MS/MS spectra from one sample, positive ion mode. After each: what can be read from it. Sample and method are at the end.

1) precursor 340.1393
87.0442 195 C4H7O2+
131.0340 240 C5H7O4+
164.1070 747 C10H14NO+ loss of C6H8O6
192.1022 706 C11H14NO2+ loss of C5H8O5
193.1064 239
246.1126 87 C14H16NO3+ loss of C2H6O4
260.1287 129 C15H18NO3+ loss of CH4O4
272.0914 110 C15H14NO4+ loss of CH8O3
278.1394 659 C15H20NO4+ loss of CH2O3
279.1408 96
296.1483 230 C15H22NO5+ loss of CO2
322.1286 999 C16H20NO6+ loss of H2O
323.1300 99
340.1389 449 C16H22NO7+ (precursor)
Result: Ion formula probably C16H22NO7+. Confidence 0.65. Observed at 0.4 min.

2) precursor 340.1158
58.0656 170 C3H8N+
164.1070 25 C10H14NO+ loss of C7H5NaO4
165.1106 49
188.1073 14
209.1653 25
224.1052 21
250.1196 16
278.1155 19
296.1252 566 C16H19NNaO3+ loss of CO2
297.1285 117
314.1363 72
321.1523 65
322.2487 60
340.1163 999 C17H19NNaO5+ (precursor)
Result: Ion formula C17H19NNaO5+; adduct and structure open. This ion alone may not settle the call. Confidence 0.93. Observed at 1.9 min.

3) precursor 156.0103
65.0389 189 C5H5+ loss of CHNO2S
68.0498 274 C4H6N+ loss of C2O2S
72.9374 80
78.0341 28
79.0180 38
92.0495 507 C6H6N+ from *c1ccc(N)cc1
93.0530 28
96.0444 42 C5H6NO+ loss of COS
108.0444 999 C6H6NO+ loss of OS
109.0477 83
110.0601 314
113.9637 159 C3NO2S+ loss of C3H6
131.9743 64
156.0116 99 C6H6NO2S+ (precursor)
Result: Best structure, with high confidence: Sulfanilic acid, Nc1ccc(S(=O)(=O)O)cc1 (C6H7NO3S, [M+H-H2O]+). Confidence 0.97. Observed at 1.9 min.
Ranked candidates for C6H7NO3S [M+H-H2O]+: Sulfanilic acid, Nc1ccc(S(=O)(=O)O)cc1, p=97%; other, p=3%

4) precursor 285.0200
68.0498 36
92.0495 116 C6H6N+ loss of C4H4ClN3O2S
108.0444 312 C6H6NO+ loss of C4H4ClN3OS
109.0478 20
130.0168 36
156.0115 999 C6H6NO2S+ loss of C4H4ClN3
157.0151 73
285.0204 161 C10H10ClN4O2S+ (precursor)
Result: Ion formula C10H10ClN4O2S+; adduct and structure open. Confidence 1.00. Observed at 2.2 min.

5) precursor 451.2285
57.0704 68 C4H9+
73.0651 207 C4H9O+
89.0597 508
101.0962 71 C6H13O+
107.0701 68 C4H11O3+
111.0442 71 C6H7O2+
145.1225 467 C8H17O2+
155.0705 615 C8H11O3+
163.1335 450 C8H19O3+
173.0809 65 C8H13O4+
217.1067 119
255.1575 104 C14H23O4+ loss of C12H13K
317.1962 420
451.2310 999
Result: C26H36O4, seen as [M+K]+. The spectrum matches 5-[(Z)-14-(3,5-dihydroxyphenyl)tetradec-8-enyl]benzene-1,3-diol, Oc1cc(O)cc(CCCCCC=CCCCCCCCc2cc(O)cc(O)c2)c1 (MSI level 2). The spectrum does not place double bonds or branches. Observed at 3.2 min.

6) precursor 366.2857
57.0340 999 C3H5O+
58.0375 31
59.0497 286 C3H7O+
81.0702 29
90.9769 106
99.0805 207 C6H11O+
101.0964 42 C6H13O+
115.0755 147 C6H11O2+
117.0909 91 C6H13O2+
157.1224 402 C9H17O2+
158.1257 35
194.1227 23
349.2600 84 C18H37O6+ loss of NH3
350.2609 27
Result: Likely formula C18H36O6 ([M+NH4]+, ion C18H40NO6+). Confidence 0.99. Observed at 3.3 min.
Ranked candidates for C18H36O6 [M+NH4]+: C=CCOCC(C)OCC(C)OCC(C)OCC(C)OCC(C)O, p=38%; C=CCOC(C)COC(C)COC(C)COC(C)COC(C)CO, p=17%; CC1COC(C)COC(C)COC(C)COC(C)COC(C)CO1, p=16%; other, p=29%

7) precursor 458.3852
55.0547 68 C4H7+
69.0703 39
80.9482 44
83.0857 373 C6H11+
89.0600 46
90.9766 49
100.1122 206 C6H14N+
115.0757 41 C6H11O2+
118.1227 789 C6H16NO+
140.0683 32
144.1024 43 C7H14NO2+
270.2426 999 C16H32NO2+ loss of C10H20O3
271.2455 199
288.2531 176 C16H34NO3+ loss of C10H18O2
Result: Likely formula C26H51NO5 ([M+H]+, ion C26H52NO5+). Confidence 0.98. Observed at 4.8 min.

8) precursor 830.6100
51.9123 39
54.9224 46
57.0340 959 C3H5O+
59.0496 352 C3H7O+
86.0967 84 C5H12N+
87.0441 56 C4H7O2+
99.0805 133 C6H11O+
115.0755 74 C6H11O2+
120.8642 61
142.9917 64
157.1222 269 C9H17O2+
184.0733 999 C5H15NO4P+
351.7318 59
377.3872 60
Result: The ion is best explained as C49H85NO7P+. Observed at 4.9 min.

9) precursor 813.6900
60.0813 22
86.0966 100 C5H12N+
125.0000 44 C2H6O4P+
184.0735 999 C5H15NO4P+
185.0771 104
207.9978 53
Result: [M+H]+ of SM 42:2;O2, C47H93N2O6P. Confidence 0.99. Observed at 5.0 min.

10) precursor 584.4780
57.0340 50 C3H5O+
57.0704 270 C4H9+
59.0499 41 C3H7O+
71.0859 192 C5H11+
73.0288 42 C3H5O2+
73.0651 40
85.1013 156 C6H13+
87.0442 43 C4H7O2+
89.0599 999 C4H9O2+
117.0911 47 C6H13O2+
133.0862 429 C6H13O3+
177.1124 120 C8H17O4+
371.2300 62 C16H35O9+
447.3486 55
Result: Likely formula C30H62O9 ([M+NH4]+, ion C30H66NO9+). Confidence 0.96. Observed at 5.1 min.
Ranked candidates for C30H62O9 [M+NH4]+: CCCCCCCCCCCCCCOCCOCCOCCOCCOCCOCCOCCOCCO, p=50%; other, p=50%

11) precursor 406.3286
57.0703 51 C4H9+
71.0858 23
80.9480 16
86.0965 15
89.0598 89
90.9767 50
133.0858 49
184.0737 151
184.8889 22
195.1241 17
283.2639 20
360.3241 748 C22H43NNaO+ loss of CH2O2
361.3272 235
406.3297 999 C23H45NNaO3+ (precursor)
Result: Likely formula C23H45NO3 ([M+Na]+, ion C23H45NNaO3+). This ion alone may not settle the call. Confidence 0.91. Observed at 5.3 min.

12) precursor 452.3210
57.0705 222 C4H9+
71.0859 134 C5H11+
89.0599 999 C4H9O2+
107.0704 141 C4H11O3+
133.0860 123 C6H13O3+
145.1225 568 C8H17O2+
155.0706 709 C8H11O3+
157.0863 148 C8H13O3+
163.1330 645 C8H19O3+
187.0371 270
217.1073 252 C10H17O5+
255.1588 168
273.1697 128
317.1954 364
Result: Bis[2-(2-butoxyethoxy)ethyl] hexandioate, CCCCOCCOCCOC(=O)CCCCC(=O)OCCOCCOCCCC or a close isomer (C22H42O8, [M+NH4]+). Confidence 0.91. Observed at 5.4 min.
Ranked candidates for C22H42O8 [M+NH4]+: Bis[2-(2-butoxyethoxy)ethyl] hexandioate, CCCCOCCOCCOC(=O)CCCCC(=O)OCCOCCOCCCC, p=35%; other, p=65%

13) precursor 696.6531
59.0497 999 C3H7O+
60.0449 965 C2H6NO+
69.0704 142 C5H9+
81.0701 161 C6H9+
83.0856 152 C6H11+
95.0855 265 C7H11+
117.0911 203 C6H13O2+
119.0857 160 C9H11+
262.2529 697 C18H32N+
263.2358 136 C18H31O+
280.2634 625 C18H34NO+
298.2734 265 C18H36NO2+
678.6413 403 C43H84NO4+ loss of H2O
679.6428 175
Result: Ion formula C43H86NO5+; adduct and structure open. Class: Sphingolipids. Confidence 0.98. Observed at 5.6 min.

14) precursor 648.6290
57.0341 29
59.0496 296 C3H7O+
64.9776 31
95.0857 45 C7H11+
117.0912 31
250.2533 48 C17H32N+
252.2698 36
262.2525 999 C18H32N+
263.2556 155
264.2680 980 C18H34N+
265.2713 138
280.2645 86 C18H34NO+
282.2781 98 C18H36NO+
630.6173 35
Result: ceramide; Cer 42:2;O2; C42H81NO3; [M+H]+. Sum composition; the individual chains are not resolved. Observed at 6.6 min.

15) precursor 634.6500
59.0498 126 C3H7O+
69.0701 52 C5H9+
83.0859 31
87.0442 135 C4H7O2+
90.9767 196
95.0854 35
158.9644 154
226.9514 282
266.2841 999 C18H36N+
267.2872 121
284.2950 95 C18H38NO+
368.3890 192 C24H50NO+
616.6418 122 C42H82NO+ loss of H2O
617.6414 27
Result: Ion formula C42H84NO2+; adduct and structure open. Confidence 0.94. Observed at 7.0 min.
Ranked candidates for C42H83NO2 [M+H]+: N-[(E,2S,3R)-3-hydroxyoctadec-4-en-2-yl]tetracosanamide, CCCCCCCCCCCCCC=CC(O)C(C)NC(=O)CCCCCCCCCCCCCCCCCCCCCCC, p=20%; other, p=80%

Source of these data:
Organism: Homo sapiens
Acquired on: Q Exactive
Extract: ethanol-water (9:1)
Run type: standard
Method: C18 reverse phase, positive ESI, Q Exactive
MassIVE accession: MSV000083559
